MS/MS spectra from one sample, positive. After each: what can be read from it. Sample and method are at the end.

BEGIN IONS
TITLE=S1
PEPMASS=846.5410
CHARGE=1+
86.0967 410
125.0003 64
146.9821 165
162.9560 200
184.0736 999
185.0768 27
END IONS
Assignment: Unassigned. Observed at 468 s.

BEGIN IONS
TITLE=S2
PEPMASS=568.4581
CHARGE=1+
57.0703 26
62.0605 44 C2H8NO+
67.0545 27
71.0857 20
81.0701 179 C6H9+
84.0809 63 C5H10N+
95.0856 42 C7H11+
102.0914 362 C5H12NO+
123.1170 394 C9H15+
184.0732 26
311.2941 510 C20H39O2+
312.2987 41
328.3209 23
368.3530 999 C23H46NO2+
369.3557 107
394.3699 35
568.4581 404 precursor
END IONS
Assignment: Composition C33H62NO6+; not identified further. Likely class: Fatty Acyls. Observed at 470 s.

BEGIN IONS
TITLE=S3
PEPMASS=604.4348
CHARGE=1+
60.0813 37
86.0966 162 C5H12N+
104.1071 772 C5H14NO+
125.0000 63 C2H6O4P+
184.0737 999 C5H15NO4P+
586.4229 44 C32H61NO6P+ (loss of H2O)
604.4371 85 precursor
END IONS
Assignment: Fragments are those of a lysophosphatidylcholine. Mass fits LPC 24:2, C32H62NO7P, as [M+H]+. Double-bond position and branching are not determined. Observed at 472 s.

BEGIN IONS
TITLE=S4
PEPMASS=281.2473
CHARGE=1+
55.0548 361 C4H7+
57.0704 348 C4H9+
69.0703 999 C5H9+
81.0702 515 C6H9+
83.0858 898 C6H11+
95.0856 515 C7H11+
97.1013 999 C7H13+
109.1013 404 C8H13+
111.1170 502 C8H15+
119.0857 244 C9H11+
121.1013 257 C9H13+
133.1013 368 C10H13+
135.1170 237 C10H15+
147.1171 311 C11H15+
149.1327 245 C11H17+
161.1328 257
245.2266 636 C18H29+ (loss of 2 H2O)
263.2371 480 C18H31O+ (loss of H2O)
END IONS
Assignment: Composition C18H33O2+; not identified further. Likely class: Fatty Acyls. Observed at 474 s.

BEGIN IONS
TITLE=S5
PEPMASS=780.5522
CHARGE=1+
57.0704 57 C4H9+
67.0546 67 C5H7+
69.0702 35
71.0733 33
71.0859 45 C5H11+
81.0701 95 C6H9+
83.0857 39
85.1013 31
86.0966 476 C5H12N+
95.0856 98 C7H11+
109.1013 46 C8H13+
146.9819 999 C2H5NaO4P+
184.0735 300
575.5045 54
597.4860 195
598.4891 31
721.4788 74 C39H71NaO8P+ (loss of C3H9N)
780.5521 47 precursor
END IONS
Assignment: C42H80NNaO8P+; most likely C42H80NO8P as [M+Na]+. No structure assigned. Likely class: Glycerophospholipids. Observed at 475 s.

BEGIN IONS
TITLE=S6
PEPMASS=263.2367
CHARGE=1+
67.0546 311 C5H7+
81.0701 584 C6H9+
93.0701 142 C7H9+
95.0856 666 C7H11+
107.0856 136 C8H11+
109.1013 417 C8H13+
119.0857 127 C9H11+
121.1013 186 C9H13+
123.1170 235 C9H15+
133.1013 193 C10H13+
135.1169 131 C10H15+
147.1170 155 C11H15+
149.1327 138 C11H17+
161.1325 164 C12H17+
165.1639 128 C12H21+ (loss of C6H10O)
175.1482 128 C13H19+ (loss of C5H12O)
245.2265 599 C18H29+ (loss of H2O)
263.2370 999 precursor
END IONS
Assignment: Composition C18H31O+; not identified further. Possibly an in-source product of S4. Observed at 475 s.

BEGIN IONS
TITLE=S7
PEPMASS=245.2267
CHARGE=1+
67.0547 108 C5H7+
81.0702 184 C6H9+
91.0543 129 C7H7+
93.0701 133 C7H9+
95.0857 183 C7H11+
105.0700 152 C8H9+
119.0858 215 C9H11+
121.1015 171 C9H13+
123.1171 71 C9H15+
133.1016 227 C10H13+
135.1173 145 C10H15+
147.1171 206 C11H15+ (loss of C7H14)
149.1326 154 C11H17+ (loss of C7H12)
161.1326 248 C12H17+ (loss of C6H12)
163.1486 165 C12H19+ (loss of C6H10)
175.1483 165 C13H19+ (loss of C5H10)
189.1637 130 C14H21+ (loss of C4H8)
245.2270 999 precursor
END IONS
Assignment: Composition C18H29+; not identified further. Possibly an in-source product of S4. Observed at 475 s.

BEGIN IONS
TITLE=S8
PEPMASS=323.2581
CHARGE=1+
67.0546 33 C5H7+
69.0704 65 C5H9+
71.0859 28 C5H11+
81.0701 45 C6H9+
83.0856 115 C6H11+
95.0858 124 C7H11+
97.1013 57 C7H13+
107.0856 54 C8H11+
111.1170 39 C8H15+
121.1013 69 C9H13+
123.0804 35 C8H11O+
126.8811 30
135.1169 48 C10H15+
139.1124 32 C9H15O+
147.1170 32 C11H15+
263.8502 33
305.2470 155 C20H33O2+ (loss of H2O)
323.2585 999 precursor
END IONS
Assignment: Composition C20H35O3+; not identified further. Observed at 479 s.

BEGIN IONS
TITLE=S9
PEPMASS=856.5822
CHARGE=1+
57.0704 69 C4H9+
67.0546 84 C5H7+
71.0734 68
71.0860 65 C5H11+
79.0545 65 C6H7+
81.0702 68 C6H9+
85.1014 41 C6H13+
86.0966 716 C5H12N+
91.0544 76 C7H7+
93.0701 52 C7H9+
95.0856 80 C7H11+
117.0701 39
131.0856 39
146.9820 999 C2H5NaO4P+
184.0736 443
185.0775 43
673.5176 276
797.5067 52 C45H75NaO8P+ (loss of C3H9N)
END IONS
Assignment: [M+Na]+ of PC 40:6, C48H84NO8P. Observed at 481 s.

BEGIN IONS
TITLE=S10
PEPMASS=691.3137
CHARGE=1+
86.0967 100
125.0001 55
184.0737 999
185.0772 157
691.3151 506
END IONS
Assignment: Unknown. Observed at 482 s.

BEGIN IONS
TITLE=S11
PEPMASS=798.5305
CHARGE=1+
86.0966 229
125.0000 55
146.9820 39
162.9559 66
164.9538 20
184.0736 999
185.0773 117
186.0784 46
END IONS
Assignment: Not annotated. Observed at 493 s.

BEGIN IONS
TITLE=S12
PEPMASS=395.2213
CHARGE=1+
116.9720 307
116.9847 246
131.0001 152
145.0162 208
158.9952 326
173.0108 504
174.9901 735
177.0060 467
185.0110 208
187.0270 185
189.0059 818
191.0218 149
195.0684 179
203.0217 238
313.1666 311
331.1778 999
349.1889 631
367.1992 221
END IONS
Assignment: No annotation. Observed at 494 s.

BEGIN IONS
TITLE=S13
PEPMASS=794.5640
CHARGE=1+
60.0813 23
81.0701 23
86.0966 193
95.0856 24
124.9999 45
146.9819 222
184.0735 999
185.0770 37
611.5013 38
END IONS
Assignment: No confident match or formula. Observed at 502 s.

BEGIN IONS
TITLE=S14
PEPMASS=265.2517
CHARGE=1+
55.0548 152 C4H7+
57.0704 176 C4H9+
67.0546 252 C5H7+
69.0703 521 C5H9+
81.0701 389 C6H9+
83.0857 439 C6H11+
93.0699 158 C7H9+
95.0858 440 C7H11+
97.1013 392 C7H13+
107.0857 152 C8H11+
109.1014 284 C8H13+
111.1174 194 C8H15+
121.1014 364 C9H13+
123.1171 148 C9H15+
135.1167 350 C10H15+
149.1331 203 C11H17+
247.2422 522 C18H31+ (loss of H2O)
265.2527 999 precursor
END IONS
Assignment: Composition C18H33O+; not identified further. Likely class: Fatty Acyls. Observed at 503 s.

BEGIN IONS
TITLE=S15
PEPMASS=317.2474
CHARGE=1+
67.0548 181 C5H7+
81.0702 272 C6H9+
91.0544 160 C7H7+
93.0700 222 C7H9+
95.0857 301 C7H11+
105.0701 177 C8H9+
107.0854 178 C8H11+
109.1014 236 C8H13+
119.0856 266 C9H11+
121.1013 233 C9H13+
133.1014 297 C10H13+
135.1169 279 C10H15+
147.1170 233 C11H15+
161.1330 311 C12H17+
175.1486 230 C13H19+
267.2103 184 C20H27+ (loss of CH6O2)
285.2209 277 C20H29O+ (loss of CH4O)
317.2477 999 precursor
END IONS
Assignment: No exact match. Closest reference: FA 20:5 ethyl ester ([M+H]+ 331.2632), shifted by -14.0157 (-CH2). Formula C21H32O2, [M+H]+. Suggests one CH2 fewer (demethylated form or lower homolog). Observed at 504 s.

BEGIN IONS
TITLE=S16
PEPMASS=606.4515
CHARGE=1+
60.0813 59 C3H10N+
86.0966 172 C5H12N+
104.1071 749 C5H14NO+
124.9998 59 C2H6O4P+
184.0736 999 C5H15NO4P+
588.4421 30
606.4514 87 precursor
END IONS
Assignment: Level 3: LPC 24:1 | C32H64NO7P | [M+H]+. Observed at 507 s.

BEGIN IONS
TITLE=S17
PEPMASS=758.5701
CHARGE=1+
60.0812 29
86.0966 119 C5H12N+
87.0998 20
124.9999 57 C2H6O4P+
184.0735 999 C5H15NO4P+
185.0770 177
186.0778 41
END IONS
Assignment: PC 34:2, C42H80NO8P, [M+H]+; phosphatidylcholine by its class-specific fragments. Sum composition; the individual chains are not resolved. Observed at 507 s.

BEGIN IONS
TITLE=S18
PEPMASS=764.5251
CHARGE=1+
57.0704 45 C4H9+
67.0546 41 C5H7+
71.0859 33
79.0545 33
81.0702 46 C6H9+
86.0966 141 C5H12N+
91.0543 49 C7H7+
93.0699 34
95.0856 56 C7H11+
105.0702 27
109.1014 30
119.0857 28
125.0001 53 C2H6O4P+
131.0856 33
184.0736 999 C5H15NO4P+
185.0772 136
186.0782 62
623.5039 78 C41H67O4+
END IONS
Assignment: Composition C43H75NO8P+; not identified further. Likely class: Glycerophospholipids. Observed at 511 s.

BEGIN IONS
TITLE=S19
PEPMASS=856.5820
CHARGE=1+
57.0704 67 C4H9+
67.0547 62 C5H7+
71.0733 55
71.0859 67 C5H11+
79.0547 42 C6H7+
81.0702 66 C6H9+
85.1015 42 C6H13+
86.0966 692 C5H12N+
91.0543 58 C7H7+
93.0700 51 C7H9+
95.0857 86 C7H11+
109.1015 37
125.0001 53
146.9819 999 C2H5NaO4P+
184.0736 690
673.5176 260
674.5211 37
797.5122 67 C45H75NaO8P+ (loss of C3H9N)
END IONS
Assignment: C48H84NNaO8P+; most likely C48H84NO8P as [M+Na]+. No structure assigned. Observed at 511 s.

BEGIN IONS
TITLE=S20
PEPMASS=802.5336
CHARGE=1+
57.0704 51 C4H9+
67.0546 41 C5H7+
71.0733 33
71.0860 52 C5H11+
79.0547 32
81.0701 43 C6H9+
83.0858 27
86.0966 485 C5H12N+
91.0545 37
95.0857 54 C7H11+
124.9998 49
146.9819 624 C2H5NaO4P+
184.0736 999
185.0772 86
313.2749 36
619.4707 237
620.4770 46
743.4680 60
END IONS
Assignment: Composition C44H78NNaO8P+; not identified further. Likely class: Glycerophospholipids. Observed at 520 s.

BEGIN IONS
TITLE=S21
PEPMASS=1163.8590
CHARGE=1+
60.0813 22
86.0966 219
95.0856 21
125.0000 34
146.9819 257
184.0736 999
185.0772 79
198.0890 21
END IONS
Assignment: Unknown. Observed at 538 s.

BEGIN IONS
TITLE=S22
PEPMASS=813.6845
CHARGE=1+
60.0813 26
86.0966 120 C5H12N+
125.0000 55 C2H6O4P+
184.0736 999 C5H15NO4P+
185.0771 115
186.0780 50
END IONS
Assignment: [M+H]+ of SM 42:2;O2, C47H93N2O6P (rule-based lipid annotation). Observed at 539 s.

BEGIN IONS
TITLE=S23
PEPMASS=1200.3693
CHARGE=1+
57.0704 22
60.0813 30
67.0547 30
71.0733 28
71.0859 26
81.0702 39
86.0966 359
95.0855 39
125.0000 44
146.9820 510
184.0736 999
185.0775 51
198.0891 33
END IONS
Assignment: No confident match or formula. Observed at 539 s.

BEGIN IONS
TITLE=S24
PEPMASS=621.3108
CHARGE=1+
57.0704 435 C4H9+
147.1169 125 C11H15+
159.0806 109 C11H11O+
213.1642 72 C16H21+
215.1436 170 C15H19O+
223.0523 999 C11H12O3P+
241.0627 148 C11H14O4P+
243.1736 56 C17H23O+
271.2058 282 C19H27O+
279.1143 399 C15H20O3P+
297.1239 61
335.1772 186 C19H28O3P+
397.0589 101
453.1233 261 C21H27O7P2+
509.1860 593 C25H35O7P2+
510.1918 58
565.2475 105
621.3116 135 precursor
END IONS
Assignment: Level 3: related to the [M+H]+ ion of Bis (2,4-di-tert-butylphenyl) pentaerythritol diphosphite, CC(C)(C)c1ccc(OP2OCC3(CO2)COP(Oc2ccc(C(C)(C)C)cc2C(C)(C)C)OC3)c(C(C)(C)C)c1, with +O (+15.9949 Da). Formula C33H50O7P2, [M+H]+. The scaffold is a hypothesis. Observed at 543 s.

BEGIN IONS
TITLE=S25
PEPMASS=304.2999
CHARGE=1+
57.0704 26 C4H9+
71.0858 23 C5H11+
80.0497 210 C5H6N+
85.9701 17
91.0544 20 C7H7+
94.0291 19
113.0598 28
212.2386 22 C14H30N+ (loss of C7H8)
304.2995 999 precursor
END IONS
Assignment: [M]+ of C21H38N: Cetylpyridinium, CCCCCCCCCCCCCCCC[n+]1ccccc1, or an isomer much like it. Likely class: Pyridines and derivatives. Observed at 550 s.
Chance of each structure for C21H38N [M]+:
- 0.47 Cetylpyridinium, CCCCCCCCCCCCCCCC[n+]1ccccc1
- 0.53 not listed

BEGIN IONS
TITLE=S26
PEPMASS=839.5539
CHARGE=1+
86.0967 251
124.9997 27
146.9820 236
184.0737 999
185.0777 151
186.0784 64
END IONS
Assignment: Unknown. Observed at 558 s.

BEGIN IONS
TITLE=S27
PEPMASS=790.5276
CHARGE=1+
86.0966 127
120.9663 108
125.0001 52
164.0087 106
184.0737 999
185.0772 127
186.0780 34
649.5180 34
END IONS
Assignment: Unassigned. Observed at 562 s.

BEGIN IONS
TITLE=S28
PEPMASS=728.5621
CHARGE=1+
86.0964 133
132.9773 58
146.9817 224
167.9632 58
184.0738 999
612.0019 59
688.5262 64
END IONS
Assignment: Not annotated. Observed at 562 s.

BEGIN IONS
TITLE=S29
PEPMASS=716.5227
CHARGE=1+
57.0705 118 C4H9+
67.0546 280 C5H7+
69.0704 61 C5H9+
71.0859 210 C5H11+
81.0701 300 C6H9+
83.0857 92 C6H11+
85.1014 94 C6H13+
86.0970 66 C5H12N+
93.0700 116 C7H9+
95.0856 377 C7H11+
97.1013 67 C7H13+
109.1014 104 C8H13+
123.1173 61 C9H15+
184.0736 821 C5H15NO4P+
240.2952 61
451.5410 63
575.5042 999 C37H67O4+
628.5308 64
END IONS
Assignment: Composition C39H75NO8P+; not identified further. Likely class: Glycerophospholipids. Observed at 562 s.

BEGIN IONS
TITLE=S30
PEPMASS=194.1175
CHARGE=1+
58.0655 109 C3H8N+
89.0599 58
135.0442 409 C8H7O2+ (loss of C3H9N)
194.1179 999 precursor
END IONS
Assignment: C11H16NO2+; most likely C11H15NO2 as [M+H]+. No structure assigned. Observed at 563 s.
Chance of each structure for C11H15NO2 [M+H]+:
- 0.08 1,3-Benzodioxolylbutanamine, CCC(N)Cc1ccc2c(c1)OCO2
- 0.06 CNC(C)Cc1cccc(C(=O)O)c1 (in silico)
- 0.05 3-[[ethyl(methyl)amino]methyl]benzoic acid, CCN(C)Cc1cccc(C(=O)O)c1
- 0.81 not listed

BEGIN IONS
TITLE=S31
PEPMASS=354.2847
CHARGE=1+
50.9434 28
59.0497 188 C3H7O+
59.0720 24
87.0443 140 C4H7O2+
96.9210 31
103.0756 999 C5H11O2+
154.0542 28
163.1333 30
184.0739 47
195.9539 31
END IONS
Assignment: C17H40NO6+; most likely C17H36O6 as [M+NH4]+. No structure assigned. Likely class: Organooxygen compounds. Observed at 565 s.
Chance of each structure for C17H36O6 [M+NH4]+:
- 0.24 CCCCOCCOCCOCOCCOCCOCCCC
- 0.76 not listed

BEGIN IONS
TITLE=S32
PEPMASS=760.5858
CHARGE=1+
60.0813 24
86.0966 110 C5H12N+
124.9999 49 C2H6O4P+
184.0736 999 C5H15NO4P+
185.0771 178
186.0780 41
END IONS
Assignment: phosphatidylcholine; PC 34:1; C42H82NO8P; [M+H]+. Observed at 566 s.
